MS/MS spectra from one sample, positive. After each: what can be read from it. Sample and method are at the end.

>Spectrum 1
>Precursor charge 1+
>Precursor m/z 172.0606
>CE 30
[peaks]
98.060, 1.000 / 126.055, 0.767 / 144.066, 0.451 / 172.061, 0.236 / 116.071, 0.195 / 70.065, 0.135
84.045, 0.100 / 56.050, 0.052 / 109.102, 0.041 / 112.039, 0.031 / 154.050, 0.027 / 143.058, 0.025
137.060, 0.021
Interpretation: Composition C7H10NO4+; not identified further. Retention time: 3.2 min.
Annotated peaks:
- 56.050 C3H6N+
- 70.065 C4H8N+
- 84.045 C4H6NO+ (C3H4O3 lost)
- 98.060 C5H8NO+ (C2H2O3 lost)
- 116.071 C5H10NO2+ (C2O2 lost)
- 126.055 C6H8NO2+ (CH2O2 lost)
- 144.066 C6H10NO3+ (CO lost)
- 172.061 precursor

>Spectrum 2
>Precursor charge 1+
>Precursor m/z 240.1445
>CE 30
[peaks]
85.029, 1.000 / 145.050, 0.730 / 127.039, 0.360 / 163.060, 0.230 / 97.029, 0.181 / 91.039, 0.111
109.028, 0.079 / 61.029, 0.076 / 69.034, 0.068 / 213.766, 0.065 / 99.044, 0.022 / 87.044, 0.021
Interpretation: C9H22NO6+; most likely C9H18O6 as [M+NH4]+. No structure assigned. Class: Organooxygen compounds. Retention time: 3.2 min.
Ranked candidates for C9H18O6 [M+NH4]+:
- 2-(hydroxymethyl)-6-propan-2-yloxyoxane-3,4,5-triol, CC(C)OC1OC(CO)C(O)C(O)C1O 0.39
- 2-(hydroxymethyl)-6-propoxyoxane-3,4,5-triol, CCCOC1OC(CO)C(O)C(O)C1O 0.22
- not listed 0.39
Annotated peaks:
- 61.029 C2H5O2+
- 69.034 C4H5O+
- 85.029 C4H5O2+
- 91.039 C3H7O3+
- 97.029 C5H5O2+
- 109.028 C6H5O2+
- 127.039 C6H7O3+
- 145.050 C6H9O4+ (C3H13NO2 lost)
- 163.060 C6H11O5+ (C3H11NO lost)

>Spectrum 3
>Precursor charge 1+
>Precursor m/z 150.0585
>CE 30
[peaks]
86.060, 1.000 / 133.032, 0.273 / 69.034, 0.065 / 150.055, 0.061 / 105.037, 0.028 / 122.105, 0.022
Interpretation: C5H12NO2S+; most likely C5H11NO2S as [M+H]+. No structure assigned. Retention time: 3.4 min.
Ranked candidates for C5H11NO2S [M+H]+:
- 4-methylsulfinylbutanamide, CS(=O)CCCC(N)=O 0.11
- not listed 0.89
Annotated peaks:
- 69.034 C4H5O+ (CH7NOS lost)
- 86.060 C4H8NO+ (CH4OS lost)
- 133.032 C5H9O2S+ (NH3 lost)

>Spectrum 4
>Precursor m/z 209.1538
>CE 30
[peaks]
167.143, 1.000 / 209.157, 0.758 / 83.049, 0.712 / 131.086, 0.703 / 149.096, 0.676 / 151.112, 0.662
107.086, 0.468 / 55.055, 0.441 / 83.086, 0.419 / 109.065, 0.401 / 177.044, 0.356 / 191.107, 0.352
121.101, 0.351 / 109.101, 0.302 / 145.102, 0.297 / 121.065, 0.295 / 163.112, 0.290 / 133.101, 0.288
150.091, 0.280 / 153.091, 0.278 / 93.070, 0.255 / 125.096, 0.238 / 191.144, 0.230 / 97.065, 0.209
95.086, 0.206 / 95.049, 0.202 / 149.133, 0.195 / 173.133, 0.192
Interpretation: Unknown. Retention time: 3.5 min.

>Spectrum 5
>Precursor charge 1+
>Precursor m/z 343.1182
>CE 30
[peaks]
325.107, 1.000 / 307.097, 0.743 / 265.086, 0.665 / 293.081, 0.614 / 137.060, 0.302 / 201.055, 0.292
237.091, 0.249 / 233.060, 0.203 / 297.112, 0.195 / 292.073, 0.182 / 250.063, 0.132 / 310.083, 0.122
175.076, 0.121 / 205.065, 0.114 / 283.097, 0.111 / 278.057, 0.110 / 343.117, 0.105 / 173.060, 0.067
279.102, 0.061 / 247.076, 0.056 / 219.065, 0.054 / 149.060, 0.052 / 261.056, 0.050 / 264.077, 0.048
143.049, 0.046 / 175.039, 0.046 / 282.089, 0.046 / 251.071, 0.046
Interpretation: Composition C19H19O6+; not identified further. Retention time: 3.5 min.
Annotated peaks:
- 137.060 C8H9O2+
- 143.049 C10H7O+
- 149.060 C9H9O2+
- 173.060 C11H9O2+
- 175.039 C10H7O3+
- 175.076 C11H11O2+
- 201.055 C12H9O3+
- 205.065 C15H9O+
- 219.065 C12H11O4+
- 233.060 C16H9O2+
- 237.091 C16H13O2+
- 247.076 C17H11O2+ (C2H8O4 lost)
- 250.063 C16H10O3+•
- 251.071 C16H11O3+ (C3H8O3 lost)
- 261.056 C17H9O3+ (C2H10O3 lost)
- 265.086 C17H13O3+ (C2H6O3 lost)
- 279.102 C18H15O3+ (CH2O2 + H2O lost)
- 283.097 C17H15O4+ (C2H4O2 lost)
- 292.073 C18H12O4+•
- 293.081 C18H13O4+ (CH6O2 lost)
- 297.112 C18H17O4+ (CH2O2 lost)
- 307.097 C19H15O4+ (2 H2O lost)
- 325.107 C19H17O5+ (H2O lost)
- 343.117 precursor

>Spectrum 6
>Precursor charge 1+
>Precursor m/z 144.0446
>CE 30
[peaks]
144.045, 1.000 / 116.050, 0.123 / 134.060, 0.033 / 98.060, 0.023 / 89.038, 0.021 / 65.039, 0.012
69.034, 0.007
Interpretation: Composition C9H6NO+; not identified further. Retention time: 3.5 min.
Annotated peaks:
- 89.038 C7H5+ (C2HNO lost)
- 116.050 C8H6N+ (CO lost)
- 144.045 precursor

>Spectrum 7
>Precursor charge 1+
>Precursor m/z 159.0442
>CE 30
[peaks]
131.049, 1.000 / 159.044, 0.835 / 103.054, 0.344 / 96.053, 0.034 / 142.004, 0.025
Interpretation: Composition C10H7O2+; not identified further. May be an in-source fragment. Retention time: 3.6 min.
Annotated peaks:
- 103.054 C8H7+ (C2O2 lost)
- 131.049 C9H7O+ (CO lost)
- 159.044 precursor

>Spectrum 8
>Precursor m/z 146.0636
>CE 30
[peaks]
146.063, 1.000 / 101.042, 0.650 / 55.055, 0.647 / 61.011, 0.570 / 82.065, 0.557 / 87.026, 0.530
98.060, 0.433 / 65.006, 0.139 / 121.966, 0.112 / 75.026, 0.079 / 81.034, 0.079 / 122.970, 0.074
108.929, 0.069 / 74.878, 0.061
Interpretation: Not annotated. Retention time: 3.6 min.

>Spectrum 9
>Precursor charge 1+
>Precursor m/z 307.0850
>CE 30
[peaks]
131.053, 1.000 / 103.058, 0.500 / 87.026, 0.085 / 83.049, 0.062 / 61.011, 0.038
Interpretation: Tentative composition C12H19O7S+. Retention time: 3.7 min.
Annotated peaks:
- 83.049 C5H7O+
- 87.026 C4H7S+
- 103.058 C5H11S+
- 131.053 C6H11OS+

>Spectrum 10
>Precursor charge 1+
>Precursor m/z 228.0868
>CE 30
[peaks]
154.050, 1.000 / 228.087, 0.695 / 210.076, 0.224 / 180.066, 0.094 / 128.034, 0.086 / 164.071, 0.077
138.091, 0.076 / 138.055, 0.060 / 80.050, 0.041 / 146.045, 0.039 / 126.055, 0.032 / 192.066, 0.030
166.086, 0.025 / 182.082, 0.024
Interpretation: Composition C10H14NO5+; not identified further. Retention time: 3.7 min.
Annotated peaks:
- 80.050 C5H6N+
- 128.034 C5H6NO3+
- 138.055 C7H8NO2+ (C3H6O3 lost)
- 138.091 C8H12NO+ (C2H2O4 lost)
- 154.050 C7H8NO3+ (C3H6O2 lost)
- 164.071 C9H10NO2+ (CH2O2 + H2O lost)
- 180.066 C9H10NO3+ (CH4O2 lost)
- 210.076 C10H12NO4+ (H2O lost)
- 228.087 precursor

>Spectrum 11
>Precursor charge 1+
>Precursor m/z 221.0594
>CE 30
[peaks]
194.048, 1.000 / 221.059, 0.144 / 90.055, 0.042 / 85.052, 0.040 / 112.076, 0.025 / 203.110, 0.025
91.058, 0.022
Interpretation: C7H13N2O4S+; most likely C7H12N2O4S as [M+H]+. No structure assigned. Retention time: 3.7 min.
Ranked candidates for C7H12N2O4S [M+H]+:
- N#CC1COCCN1CCS(=O)(=O)O (in silico) 0.16
- not listed 0.84
Annotated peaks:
- 90.055 C3H8NO2+
- 194.048 C6H12NO4S+ (HCN lost)
- 221.059 precursor

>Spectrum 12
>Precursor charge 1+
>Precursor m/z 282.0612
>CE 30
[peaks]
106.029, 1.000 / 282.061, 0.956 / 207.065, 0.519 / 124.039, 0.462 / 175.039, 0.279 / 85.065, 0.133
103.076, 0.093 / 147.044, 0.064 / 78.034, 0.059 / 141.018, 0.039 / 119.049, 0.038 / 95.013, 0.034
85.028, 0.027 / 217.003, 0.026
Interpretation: Tentative composition C12H12NO7+. Retention time: 3.7 min.
Ranked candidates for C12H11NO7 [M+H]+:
- O=C1OC(C(O)COC(=O)c2cccnc2)C(O)=C1O 0.17
- O=C1OC(C(O)CO)C(OC(=O)c2cccnc2)=C1O 0.14
- not listed 0.69
Annotated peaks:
- 78.034 C5H4N+
- 106.029 C6H4NO+
- 124.039 C6H6NO2+
- 147.044 C9H7O2+
- 175.039 C10H7O3+
- 207.065 C11H11O4+ (CHNO3 lost)
- 282.061 precursor

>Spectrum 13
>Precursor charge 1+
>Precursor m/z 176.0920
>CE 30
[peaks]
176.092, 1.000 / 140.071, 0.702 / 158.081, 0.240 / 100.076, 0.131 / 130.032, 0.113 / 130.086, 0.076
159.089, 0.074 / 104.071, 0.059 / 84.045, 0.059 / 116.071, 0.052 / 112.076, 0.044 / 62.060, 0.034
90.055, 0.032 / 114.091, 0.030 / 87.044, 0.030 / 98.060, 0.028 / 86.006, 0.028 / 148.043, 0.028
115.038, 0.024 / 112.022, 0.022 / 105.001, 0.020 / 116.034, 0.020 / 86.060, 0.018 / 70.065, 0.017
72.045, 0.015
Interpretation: C7H14NO4+; most likely C7H13NO4 as [M+H]+. No structure assigned. Retention time: 3.8 min.
Annotated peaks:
- 62.060 C2H8NO+
- 84.045 C4H6NO+ (C3H8O3 lost)
- 87.044 C4H7O2+ (C3H7NO2 lost)
- 90.055 C3H8NO2+ (C4H6O2 lost)
- 98.060 C5H8NO+ (C2H6O3 lost)
- 100.076 C5H10NO+ (C2H4O3 lost)
- 104.071 C4H10NO2+ (C3H4O2 lost)
- 112.076 C6H10NO+ (CH2O2 + H2O lost)
- 114.091 C6H12NO+ (CH2O3 lost)
- 116.071 C5H10NO2+ (C2H4O2 lost)
- 130.086 C6H12NO2+ (CH2O2 lost)
- 140.071 C7H10NO2+ (2 H2O lost)
- 158.081 C7H12NO3+ (H2O lost)
- 176.092 precursor

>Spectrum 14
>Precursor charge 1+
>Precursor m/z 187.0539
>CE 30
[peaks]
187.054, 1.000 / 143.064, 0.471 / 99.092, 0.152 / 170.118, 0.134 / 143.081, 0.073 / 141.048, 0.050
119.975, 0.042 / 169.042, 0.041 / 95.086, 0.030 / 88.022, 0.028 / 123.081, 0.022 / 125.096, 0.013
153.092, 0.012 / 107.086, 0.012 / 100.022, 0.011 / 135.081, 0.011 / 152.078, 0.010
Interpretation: C7H11N2O2S+; most likely C7H10N2O2S as [M+H]+. No structure assigned. Retention time: 3.9 min.
Annotated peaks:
- 88.022 C3H6NS+ (C4H5NO2 lost)
- 95.086 C7H11+ (N2O2S lost)
- 99.092 C5H11N2+ (C2O2S lost)
- 141.048 C6H9N2S+ (CH2O2 lost)
- 143.064 C6H11N2S+ (CO2 lost)
- 143.081 C6H11N2O2+ (CS lost)
- 187.054 precursor

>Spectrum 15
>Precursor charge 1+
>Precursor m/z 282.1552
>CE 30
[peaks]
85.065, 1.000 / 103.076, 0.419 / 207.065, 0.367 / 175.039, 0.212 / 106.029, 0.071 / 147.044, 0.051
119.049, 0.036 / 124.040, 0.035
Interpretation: C11H24NO7+; most likely C11H20O7 as [M+NH4]+. No structure assigned. Retention time: 3.9 min.
Annotated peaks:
- 85.065 C5H9O+
- 103.076 C5H11O2+
- 147.044 C9H7O2+

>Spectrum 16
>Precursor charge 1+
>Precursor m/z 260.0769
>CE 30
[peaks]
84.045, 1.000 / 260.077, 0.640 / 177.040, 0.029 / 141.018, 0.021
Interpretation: Composition C10H14NO7+; not identified further. Retention time: 3.9 min.
Annotated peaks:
- 84.045 C4H6NO+
- 260.077 precursor

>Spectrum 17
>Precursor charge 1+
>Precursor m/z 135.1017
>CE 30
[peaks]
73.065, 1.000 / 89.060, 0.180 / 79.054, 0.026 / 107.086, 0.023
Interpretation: Composition C6H15O3+; not identified further. Class: Organooxygen compounds. May be an in-source fragment. Retention time: 4.1 min.
Annotated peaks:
- 73.065 C4H9O+ (C2H6O2 lost)
- 89.060 C4H9O2+ (C2H6O lost)

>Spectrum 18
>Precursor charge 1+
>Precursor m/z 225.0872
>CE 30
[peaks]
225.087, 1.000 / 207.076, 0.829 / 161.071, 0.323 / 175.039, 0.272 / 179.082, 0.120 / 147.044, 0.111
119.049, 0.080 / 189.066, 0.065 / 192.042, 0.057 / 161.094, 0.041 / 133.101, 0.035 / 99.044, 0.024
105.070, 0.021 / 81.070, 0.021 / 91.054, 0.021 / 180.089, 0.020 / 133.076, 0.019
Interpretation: C10H13N2O4+; most likely C10H12N2O4 as [M+H]+. No structure assigned. Retention time: 4.1 min.
Ranked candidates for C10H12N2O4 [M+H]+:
- 3-[5-(2-carboxyethyl)pyrazin-2-yl]propanoic acid, O=C(O)CCc1cnc(CCC(=O)O)cn1 0.35
- not listed 0.65
Annotated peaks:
- 119.049 C8H7O+
- 147.044 C9H7O2+ (CH6N2O2 lost)
- 161.071 C9H9N2O+ (CH2O2 + H2O lost)
- 179.082 C9H11N2O2+ (CH2O2 lost)
- 189.066 C10H9N2O2+ (2 H2O lost)
- 207.076 C10H11N2O3+ (H2O lost)
- 225.087 precursor

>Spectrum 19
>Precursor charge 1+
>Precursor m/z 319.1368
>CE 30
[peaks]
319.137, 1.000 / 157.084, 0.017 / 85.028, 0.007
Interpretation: Composition C12H24NaO8+; not identified further. Retention time: 4.2 min.
Annotated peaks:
- 85.028 C4H5O2+
- 157.084 C6H14NaO3+
- 319.137 precursor

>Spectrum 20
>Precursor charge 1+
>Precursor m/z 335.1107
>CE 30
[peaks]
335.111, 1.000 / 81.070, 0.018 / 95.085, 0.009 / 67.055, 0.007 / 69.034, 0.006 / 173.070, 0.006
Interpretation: C12H24KO8+; most likely C12H24O8 as [M+K]+. No structure assigned. This ion alone may not settle the call. Retention time: 4.2 min.
Annotated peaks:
- 67.055 C5H7+
- 69.034 C4H5O+
- 81.070 C6H9+
- 95.085 C7H11+
- 335.111 precursor

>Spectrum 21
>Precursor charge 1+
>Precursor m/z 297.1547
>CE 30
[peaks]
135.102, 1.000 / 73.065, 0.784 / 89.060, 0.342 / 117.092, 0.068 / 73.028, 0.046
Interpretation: C12H25O8+; most likely C12H24O8 as [M+H]+. No structure assigned. Retention time: 4.2 min.
Ranked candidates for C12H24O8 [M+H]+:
- CCOCCOCCOC1OC(CO)C(O)C(O)C1O (in silico) 0.15
- not listed 0.85
Annotated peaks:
- 73.028 C3H5O2+
- 73.065 C4H9O+
- 89.060 C4H9O2+
- 117.092 C6H13O2+
- 135.102 C6H15O3+

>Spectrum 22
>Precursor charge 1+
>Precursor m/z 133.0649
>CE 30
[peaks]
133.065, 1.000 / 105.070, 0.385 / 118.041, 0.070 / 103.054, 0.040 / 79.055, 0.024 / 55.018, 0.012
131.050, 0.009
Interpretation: Composition C9H9O+; not identified further. Retention time: 4.2 min.
Annotated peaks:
- 79.055 C6H7+ (C3H2O lost)
- 103.054 C8H7+ (CH2O lost)
- 105.070 C8H9+ (CO lost)
- 118.041 C8H6O+•
- 133.065 precursor

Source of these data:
Organism: Arabidopsis thaliana
Instrument: Thermo Q Exactive HF hybrid Orbitrap
Sample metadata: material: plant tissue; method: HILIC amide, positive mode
Study: Arabidopsis Nit1 knockout metabolomics
